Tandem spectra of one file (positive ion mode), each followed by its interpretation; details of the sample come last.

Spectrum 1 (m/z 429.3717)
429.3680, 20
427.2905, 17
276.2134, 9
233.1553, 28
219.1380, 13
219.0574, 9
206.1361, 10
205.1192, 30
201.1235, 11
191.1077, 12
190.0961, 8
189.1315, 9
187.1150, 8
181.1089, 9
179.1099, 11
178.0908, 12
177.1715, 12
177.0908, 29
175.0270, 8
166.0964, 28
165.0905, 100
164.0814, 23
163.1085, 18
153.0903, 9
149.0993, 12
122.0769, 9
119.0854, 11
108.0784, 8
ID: The ion is C29H49O2+. Estimated probability 0.93. RT = 895 s.
Peak formulas, by exact mass: 119.0854 C9H11+; 153.0903 C9H13O2+; 165.0905 C10H13O2+; 177.0908 C11H13O2+; 191.1077 C12H15O2+; 219.1380 C14H19O2+; 233.1553 C15H21O2+

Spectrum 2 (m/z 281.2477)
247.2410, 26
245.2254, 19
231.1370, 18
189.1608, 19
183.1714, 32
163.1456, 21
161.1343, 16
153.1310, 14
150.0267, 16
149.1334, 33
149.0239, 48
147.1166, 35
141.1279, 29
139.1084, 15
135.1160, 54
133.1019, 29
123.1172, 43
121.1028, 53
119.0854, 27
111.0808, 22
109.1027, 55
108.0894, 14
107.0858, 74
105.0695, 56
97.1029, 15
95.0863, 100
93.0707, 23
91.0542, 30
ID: Best ion formula, uncertain: C18H33O2+. Estimated probability 0.76. RT = 642 s.
Peak formulas, by exact mass: 91.0542 C7H7+; 93.0707 C7H9+; 95.0863 C7H11+; 97.1029 C7H13+; 105.0695 C8H9+; 107.0858 C8H11+; 109.1027 C8H13+; 111.0808 C7H11O+; 119.0854 C9H11+; 121.1028 C9H13+; 123.1172 C9H15+; 133.1019 C10H13+; 135.1160 C10H15+; 141.1279 C9H17O+; 147.1166 C11H15+; 149.1334 C11H17+; 245.2254 C18H29+ (loss of 2 H2O)

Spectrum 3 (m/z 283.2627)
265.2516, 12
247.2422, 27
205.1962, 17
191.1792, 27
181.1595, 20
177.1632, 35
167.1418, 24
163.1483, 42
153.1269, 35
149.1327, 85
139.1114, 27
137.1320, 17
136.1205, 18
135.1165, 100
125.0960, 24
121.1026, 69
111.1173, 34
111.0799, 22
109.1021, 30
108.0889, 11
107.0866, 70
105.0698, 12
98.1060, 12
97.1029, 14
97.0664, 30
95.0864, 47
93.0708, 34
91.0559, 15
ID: The ion is C18H35O2+. Estimated probability 1.00. RT = 617 s.
Peak formulas, by exact mass: 91.0559 C7H7+; 93.0708 C7H9+; 95.0864 C7H11+; 97.0664 C6H9O+; 97.1029 C7H13+; 105.0698 C8H9+; 107.0866 C8H11+; 109.1021 C8H13+; 111.0799 C7H11O+; 111.1173 C8H15+; 121.1026 C9H13+; 125.0960 C8H13O+; 135.1165 C10H15+; 137.1320 C10H17+; 139.1114 C9H15O+; 149.1327 C11H17+; 153.1269 C10H17O+; 167.1418 C11H19O+; 181.1595 C12H21O+; 205.1962 C15H25+ (loss of C3H10O2); 247.2422 C18H31+ (loss of 2 H2O); 265.2516 C18H33O+ (loss of H2O)

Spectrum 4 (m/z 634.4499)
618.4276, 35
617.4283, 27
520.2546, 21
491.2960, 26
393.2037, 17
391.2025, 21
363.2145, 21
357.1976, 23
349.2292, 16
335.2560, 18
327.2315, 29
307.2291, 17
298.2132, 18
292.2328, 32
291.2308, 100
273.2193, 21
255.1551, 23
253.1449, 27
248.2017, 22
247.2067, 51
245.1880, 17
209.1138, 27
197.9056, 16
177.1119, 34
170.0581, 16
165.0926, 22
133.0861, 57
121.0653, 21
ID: The ion is C33H64NO10+. Estimated probability 0.97. RT = 605 s.
Peak formulas, by exact mass: 121.0653 C8H9O+; 133.0861 C6H13O3+; 165.0926 C10H13O2+; 177.1119 C8H17O4+; 245.1880 C17H25O+; 247.2067 C17H27O+; 248.2017 C16H26NO+; 253.1449 C14H21O4+; 273.2193 C19H29O+; 291.2308 C19H31O2+; 307.2291 C19H31O3+; 327.2315 C22H31O2+; 335.2560 C21H35O3+; 617.4283 C33H61O10+ (loss of NH3); 618.4276 C32H60NO10+ (loss of CH4)

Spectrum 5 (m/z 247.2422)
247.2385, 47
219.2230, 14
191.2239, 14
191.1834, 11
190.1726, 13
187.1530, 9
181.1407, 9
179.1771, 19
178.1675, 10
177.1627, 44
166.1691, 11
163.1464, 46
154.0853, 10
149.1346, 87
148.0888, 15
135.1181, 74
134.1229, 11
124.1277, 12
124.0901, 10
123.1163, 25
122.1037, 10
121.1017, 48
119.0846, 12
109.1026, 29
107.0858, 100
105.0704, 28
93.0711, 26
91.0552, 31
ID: The ion is C18H31+. Estimated probability 1.00. RT = 619 s.
Peak formulas, by exact mass: 91.0552 C7H7+; 93.0711 C7H9+; 105.0704 C8H9+; 107.0858 C8H11+; 109.1026 C8H13+; 119.0846 C9H11+; 121.1017 C9H13+; 123.1163 C9H15+; 135.1181 C10H15+; 149.1346 C11H17+ (loss of C7H14); 177.1627 C13H21+ (loss of C5H10)

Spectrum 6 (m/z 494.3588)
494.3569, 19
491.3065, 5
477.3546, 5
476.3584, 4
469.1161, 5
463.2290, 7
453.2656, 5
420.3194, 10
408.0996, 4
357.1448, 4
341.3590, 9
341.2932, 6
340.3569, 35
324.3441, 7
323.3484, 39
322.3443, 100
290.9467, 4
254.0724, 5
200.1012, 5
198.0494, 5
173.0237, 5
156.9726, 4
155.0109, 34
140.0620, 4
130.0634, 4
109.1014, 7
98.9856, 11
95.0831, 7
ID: [M+H]+ of LPE O-20:1, C25H52NO6P. Estimated probability 0.91. RT = 683 s.
Peak formulas, by exact mass: 98.9856 H4O4P+; 109.1014 C8H13+; 155.0109 C3H8O5P+; 322.3443 C22H44N+; 340.3569 C22H46NO+; 494.3569 precursor

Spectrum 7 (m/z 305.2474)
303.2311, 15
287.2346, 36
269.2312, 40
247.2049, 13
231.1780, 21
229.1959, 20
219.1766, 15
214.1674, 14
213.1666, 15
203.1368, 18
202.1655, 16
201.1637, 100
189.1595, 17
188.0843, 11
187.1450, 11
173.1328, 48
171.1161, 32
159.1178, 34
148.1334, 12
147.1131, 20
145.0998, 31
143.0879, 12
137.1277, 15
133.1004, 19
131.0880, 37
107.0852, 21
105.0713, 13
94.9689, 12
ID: The ion is C20H33O2+. Estimated probability 1.00. RT = 649 s.
Peak formulas, by exact mass: 105.0713 C8H9+; 107.0852 C8H11+; 133.1004 C10H13+; 143.0879 C11H11+; 145.0998 C11H13+; 159.1178 C12H15+; 173.1328 C13H17+; 201.1637 C15H21+; 219.1766 C15H23O+ (loss of C5H10O); 229.1959 C17H25+ (loss of C3H8O2); 247.2049 C17H27O+ (loss of C3H6O); 287.2346 C20H31O+ (loss of H2O)

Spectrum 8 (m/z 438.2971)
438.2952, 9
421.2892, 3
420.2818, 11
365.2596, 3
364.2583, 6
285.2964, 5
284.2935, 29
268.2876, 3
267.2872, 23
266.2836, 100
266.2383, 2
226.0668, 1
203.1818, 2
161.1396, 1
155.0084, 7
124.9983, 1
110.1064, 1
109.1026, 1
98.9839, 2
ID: Ion C21H45NO6P+, likely [M+H]+ of C21H44NO6P; structure open. Estimated probability 0.98. RT = 561 s.
Peak formulas, by exact mass: 266.2836 C18H36N+; 284.2935 C18H38NO+; 364.2583 C18H39NO4P+ (loss of C3H6O2); 438.2952 precursor

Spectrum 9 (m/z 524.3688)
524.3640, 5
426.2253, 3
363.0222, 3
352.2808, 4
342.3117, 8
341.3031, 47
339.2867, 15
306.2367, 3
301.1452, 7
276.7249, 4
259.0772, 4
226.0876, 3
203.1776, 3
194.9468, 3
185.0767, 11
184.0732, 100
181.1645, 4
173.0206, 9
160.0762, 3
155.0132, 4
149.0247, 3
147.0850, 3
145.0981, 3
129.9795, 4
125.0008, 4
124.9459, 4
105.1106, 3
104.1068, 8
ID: Lipid: LPC 18:0 (C26H54NO7P, [M+H]+). Branching and the place of the chain on the backbone are not determined. RT = 602 s.
Peak formulas, by exact mass: 104.1068 C5H14NO+; 125.0008 C2H6O4P+; 173.0206 C3H10O6P+; 184.0732 C5H15NO4P+; 301.1452 C11H26O7P+; 339.2867 C21H39O3+; 341.3031 C21H41O3+

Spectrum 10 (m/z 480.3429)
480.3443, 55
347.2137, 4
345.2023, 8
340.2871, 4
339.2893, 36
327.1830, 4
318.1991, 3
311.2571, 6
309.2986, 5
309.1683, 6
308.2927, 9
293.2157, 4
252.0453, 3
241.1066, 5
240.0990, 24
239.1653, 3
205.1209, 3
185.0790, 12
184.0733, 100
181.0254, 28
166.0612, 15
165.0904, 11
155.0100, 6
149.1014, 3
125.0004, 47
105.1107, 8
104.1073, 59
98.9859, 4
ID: Ion C24H51NO6P+, likely [M+H]+ of C24H50NO6P; structure open. Estimated probability 0.94. RT = 569 s.
Peak formulas, by exact mass: 104.1073 C5H14NO+; 125.0004 C2H6O4P+; 155.0100 C3H8O5P+; 165.0904 C10H13O2+; 181.0254 C5H10O5P+; 184.0733 C5H15NO4P+; 240.0990 C8H19NO5P+; 308.2927 C20H38NO+; 311.2571 C19H35O3+; 339.2893 C21H39O3+; 340.2871 C20H38NO3+; 480.3443 precursor

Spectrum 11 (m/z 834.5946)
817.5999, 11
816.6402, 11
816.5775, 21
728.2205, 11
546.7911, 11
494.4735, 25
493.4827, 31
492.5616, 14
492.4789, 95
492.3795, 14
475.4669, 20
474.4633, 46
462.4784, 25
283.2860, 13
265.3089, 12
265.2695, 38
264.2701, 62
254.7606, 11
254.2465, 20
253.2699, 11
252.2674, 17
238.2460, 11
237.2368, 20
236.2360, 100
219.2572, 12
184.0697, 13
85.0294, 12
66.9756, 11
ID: Ion C44H84NO13+, likely [M+H]+ of C44H83NO13; structure open. Estimated probability 0.93. RT = 785 s.
Peak formulas, by exact mass: 85.0294 C4H5O2+; 236.2360 C16H30N+; 252.2674 C17H34N+; 254.2465 C16H32NO+; 264.2701 C18H34N+; 474.4633 C32H60NO+; 492.4789 C32H62NO2+; 816.5775 C44H82NO12+ (loss of H2O)

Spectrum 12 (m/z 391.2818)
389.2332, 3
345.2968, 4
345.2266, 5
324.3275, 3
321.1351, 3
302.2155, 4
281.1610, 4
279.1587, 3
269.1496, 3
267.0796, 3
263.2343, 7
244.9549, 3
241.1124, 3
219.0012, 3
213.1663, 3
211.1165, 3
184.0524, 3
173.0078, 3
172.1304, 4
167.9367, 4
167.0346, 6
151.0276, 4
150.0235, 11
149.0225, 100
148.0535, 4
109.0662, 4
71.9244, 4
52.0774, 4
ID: Ion C24H39O4+, likely [M+H]+ of C24H38O4; structure open. Estimated probability 0.91. RT = 811 s.
Peak formulas, by exact mass: 149.0225 C8H5O3+; 167.0346 C8H7O4+

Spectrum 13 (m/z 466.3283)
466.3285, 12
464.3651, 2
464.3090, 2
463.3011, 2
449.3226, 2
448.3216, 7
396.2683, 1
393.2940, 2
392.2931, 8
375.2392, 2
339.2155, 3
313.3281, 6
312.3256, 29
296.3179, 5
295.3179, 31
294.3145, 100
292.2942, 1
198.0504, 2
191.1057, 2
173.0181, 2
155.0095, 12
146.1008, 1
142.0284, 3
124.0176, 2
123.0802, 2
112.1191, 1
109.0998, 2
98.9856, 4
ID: Ion C23H49NO6P+, likely [M+H]+ of C23H48NO6P; structure open. Estimated probability 0.96. RT = 623 s.
Chance of each structure for C23H48NO6P [M+H]+: CCCCCCCCC=CCCCCCCCCNCCOP(=O)(O)OCC(O)CO (in silico) (0.09); other (0.91)
Peak formulas, by exact mass: 98.9856 H4O4P+; 155.0095 C3H8O5P+; 294.3145 C20H40N+; 312.3256 C20H42NO+; 392.2931 C20H43NO4P+ (loss of C3H6O2); 448.3216 C23H47NO5P+ (loss of H2O); 466.3285 precursor

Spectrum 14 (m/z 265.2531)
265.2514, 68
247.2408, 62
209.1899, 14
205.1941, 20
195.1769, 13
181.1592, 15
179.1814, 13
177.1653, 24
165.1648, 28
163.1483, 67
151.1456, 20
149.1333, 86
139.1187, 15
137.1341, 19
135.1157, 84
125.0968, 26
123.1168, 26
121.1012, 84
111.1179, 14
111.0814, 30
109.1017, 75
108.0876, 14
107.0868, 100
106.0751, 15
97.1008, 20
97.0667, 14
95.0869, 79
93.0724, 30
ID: The ion is C18H33O+. Estimated probability 1.00. RT = 619 s.
Peak formulas, by exact mass: 95.0869 C7H11+; 97.0667 C6H9O+; 97.1008 C7H13+; 107.0868 C8H11+; 109.1017 C8H13+; 111.0814 C7H11O+; 111.1179 C8H15+; 121.1012 C9H13+; 123.1168 C9H15+; 125.0968 C8H13O+; 135.1157 C10H15+; 137.1341 C10H17+; 149.1333 C11H17+; 163.1483 C12H19+; 165.1648 C12H21+; 177.1653 C13H21+ (loss of C5H12O); 179.1814 C13H23+ (loss of C5H10O); 181.1592 C12H21O+ (loss of C6H12); 195.1769 C13H23O+ (loss of C5H10); 205.1941 C15H25+ (loss of C3H8O); 209.1899 C14H25O+ (loss of C4H8); 247.2408 C18H31+ (loss of H2O); 265.2514 precursor

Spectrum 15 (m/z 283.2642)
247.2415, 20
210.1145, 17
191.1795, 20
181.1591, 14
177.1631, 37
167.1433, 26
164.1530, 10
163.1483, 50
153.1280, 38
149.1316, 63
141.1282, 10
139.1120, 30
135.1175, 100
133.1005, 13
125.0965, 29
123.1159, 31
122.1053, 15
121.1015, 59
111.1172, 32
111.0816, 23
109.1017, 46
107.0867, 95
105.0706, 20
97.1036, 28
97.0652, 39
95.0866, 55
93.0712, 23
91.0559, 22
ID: Level 3: C18H34O2 | [M+H]+ | FA 18:1 or isomer. RT = 639 s.
Peak formulas, by exact mass: 91.0559 C7H7+; 95.0866 C7H11+; 97.0652 C6H9O+; 107.0867 C8H11+; 109.1017 C8H13+; 111.0816 C7H11O+; 111.1172 C8H15+; 121.1015 C9H13+; 123.1159 C9H15+; 125.0965 C8H13O+; 135.1175 C10H15+; 139.1120 C9H15O+; 149.1316 C11H17+; 153.1280 C10H17O+; 167.1433 C11H19O+; 181.1591 C12H21O+; 247.2415 C18H31+ (loss of 2 H2O)

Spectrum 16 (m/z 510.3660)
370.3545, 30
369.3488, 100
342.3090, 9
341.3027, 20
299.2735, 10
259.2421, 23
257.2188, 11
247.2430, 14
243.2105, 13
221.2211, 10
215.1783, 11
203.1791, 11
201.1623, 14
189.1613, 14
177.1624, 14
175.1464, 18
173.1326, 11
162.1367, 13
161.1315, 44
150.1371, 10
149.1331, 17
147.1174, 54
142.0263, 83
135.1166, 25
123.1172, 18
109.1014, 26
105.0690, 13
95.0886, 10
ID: C29H52NO4P, [M+H]+: CC(C)CCCC(C)C1CCC2C3CC=C4CC(OP(=O)(O)OCCN)CCC4(C)C3CCC12C or an isomer (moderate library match). RT = 665 s.
Peak formulas, by exact mass: 105.0690 C8H9+; 109.1014 C8H13+; 123.1172 C9H15+; 135.1166 C10H15+; 142.0263 C2H9NO4P+; 147.1174 C11H15+; 149.1331 C11H17+; 161.1315 C12H17+; 173.1326 C13H17+; 201.1623 C15H21+; 203.1791 C15H23+; 215.1783 C16H23+; 243.2105 C18H27+; 247.2430 C18H31+; 259.2421 C19H31+; 369.3488 C27H45+

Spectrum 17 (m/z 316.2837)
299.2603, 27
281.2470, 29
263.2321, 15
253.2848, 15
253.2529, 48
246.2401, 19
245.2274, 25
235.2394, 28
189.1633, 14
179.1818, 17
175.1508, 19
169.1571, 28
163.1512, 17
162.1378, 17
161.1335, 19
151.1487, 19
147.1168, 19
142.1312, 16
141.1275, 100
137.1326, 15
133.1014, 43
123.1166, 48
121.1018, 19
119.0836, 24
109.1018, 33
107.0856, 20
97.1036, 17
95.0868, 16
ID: Ion C18H38NO3+, likely [M+NH4]+ of C18H34O3; structure open. Estimated probability 0.95. RT = 649 s.
Chance of each structure for C18H34O3 [M+NH4]+: 10-Oxooctadecanoic acid, CCCCCCCCC(=O)CCCCCCCCC(=O)O (0.48); 9-Oxooctadecanoic acid, CCCCCCCCCC(=O)CCCCCCCC(=O)O (0.03); other (0.49)
Peak formulas, by exact mass: 95.0868 C7H11+; 107.0856 C8H11+; 109.1018 C8H13+; 121.1018 C9H13+; 123.1166 C9H15+; 133.1014 C10H13+; 137.1326 C10H17+; 141.1275 C9H17O+; 147.1168 C11H15+; 151.1487 C11H19+; 161.1335 C12H17+; 245.2274 C18H29+ (loss of H9NO3); 253.2529 C17H33O+ (loss of CH5NO2); 281.2470 C18H33O2+ (loss of H2O + NH3); 299.2603 C18H35O3+ (loss of NH3)

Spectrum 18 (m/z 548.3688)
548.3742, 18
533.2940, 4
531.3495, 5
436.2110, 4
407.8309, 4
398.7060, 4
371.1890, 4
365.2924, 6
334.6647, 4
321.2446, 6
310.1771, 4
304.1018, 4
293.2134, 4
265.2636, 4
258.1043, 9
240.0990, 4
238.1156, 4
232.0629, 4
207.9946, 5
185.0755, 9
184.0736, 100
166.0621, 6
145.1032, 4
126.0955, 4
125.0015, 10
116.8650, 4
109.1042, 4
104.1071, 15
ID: LPC 20:2, C28H54NO7P, [M+H]+; lysophosphatidylcholine by its class-specific fragments. RT = 583 s.
Peak formulas, by exact mass: 104.1071 C5H14NO+; 125.0015 C2H6O4P+; 145.1032 C11H13+; 166.0621 C5H13NO3P+; 184.0736 C5H15NO4P+; 293.2134 C18H29O3+; 310.1771 C13H29NO5P+; 321.2446 C20H33O3+; 531.3495 C28H52O7P+ (loss of NH3); 548.3742 precursor

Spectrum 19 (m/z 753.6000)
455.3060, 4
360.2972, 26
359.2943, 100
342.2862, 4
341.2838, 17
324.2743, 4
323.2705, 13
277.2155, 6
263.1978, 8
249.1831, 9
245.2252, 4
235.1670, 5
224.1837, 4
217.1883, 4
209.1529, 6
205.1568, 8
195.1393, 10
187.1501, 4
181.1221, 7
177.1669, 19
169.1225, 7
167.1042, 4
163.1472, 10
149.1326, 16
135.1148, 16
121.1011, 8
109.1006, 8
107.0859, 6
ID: The ion is C48H81O6+. Estimated probability 1.00. RT = 601 s.
Peak formulas, by exact mass: 107.0859 C8H11+; 109.1006 C8H13+; 121.1011 C9H13+; 149.1326 C11H17+; 163.1472 C12H19+; 169.1225 C10H17O2+; 181.1221 C11H17O2+; 187.1501 C14H19+; 195.1393 C12H19O2+; 209.1529 C13H21O2+; 249.1831 C16H25O2+; 277.2155 C18H29O2+; 341.2838 C24H37O+; 359.2943 C24H39O2+

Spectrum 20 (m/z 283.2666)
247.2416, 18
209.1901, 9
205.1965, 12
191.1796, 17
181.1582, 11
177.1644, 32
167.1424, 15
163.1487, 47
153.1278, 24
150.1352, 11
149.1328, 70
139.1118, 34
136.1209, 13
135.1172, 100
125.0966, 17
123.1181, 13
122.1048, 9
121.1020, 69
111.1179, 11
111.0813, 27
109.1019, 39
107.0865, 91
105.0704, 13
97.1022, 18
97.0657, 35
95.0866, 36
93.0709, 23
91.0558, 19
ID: The ion is C18H35O2+. Another ion of the same compound would help confirm this. Estimated probability 0.97. RT = 619 s.
Peak formulas, by exact mass: 91.0558 C7H7+; 93.0709 C7H9+; 95.0866 C7H11+; 97.0657 C6H9O+; 97.1022 C7H13+; 105.0704 C8H9+; 107.0865 C8H11+; 109.1019 C8H13+; 111.0813 C7H11O+; 111.1179 C8H15+; 121.1020 C9H13+; 123.1181 C9H15+; 125.0966 C8H13O+; 135.1172 C10H15+; 139.1118 C9H15O+; 149.1328 C11H17+; 153.1278 C10H17O+; 167.1424 C11H19O+; 181.1582 C12H21O+; 205.1965 C15H25+ (loss of C3H10O2); 209.1901 C14H25O+ (loss of C4H10O); 247.2416 C18H31+ (loss of 2 H2O)

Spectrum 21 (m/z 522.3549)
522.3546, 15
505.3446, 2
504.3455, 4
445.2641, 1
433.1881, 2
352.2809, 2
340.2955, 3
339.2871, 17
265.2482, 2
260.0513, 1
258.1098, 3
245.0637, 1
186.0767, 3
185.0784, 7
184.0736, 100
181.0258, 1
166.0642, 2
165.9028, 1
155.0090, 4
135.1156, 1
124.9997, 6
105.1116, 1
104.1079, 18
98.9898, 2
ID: Fragments are those of a lysophosphatidylcholine. Mass fits LPC 18:1, C26H52NO7P, as [M+H]+. RT = 563 s.
Peak formulas, by exact mass: 104.1079 C5H14NO+; 124.9997 C2H6O4P+; 184.0736 C5H15NO4P+; 339.2871 C21H39O3+; 504.3455 C26H51NO6P+ (loss of H2O); 522.3546 precursor

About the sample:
Organism: Homo sapiens
Instrument: maXis
Study design: MS/MS data were collected from human stool samples in a time course study.
Sample: method: maXis instrument, MS/MS; material: stool
Title: Human Stool Study from Human Stool
Tags: Human, Time Course, Stool
Accession: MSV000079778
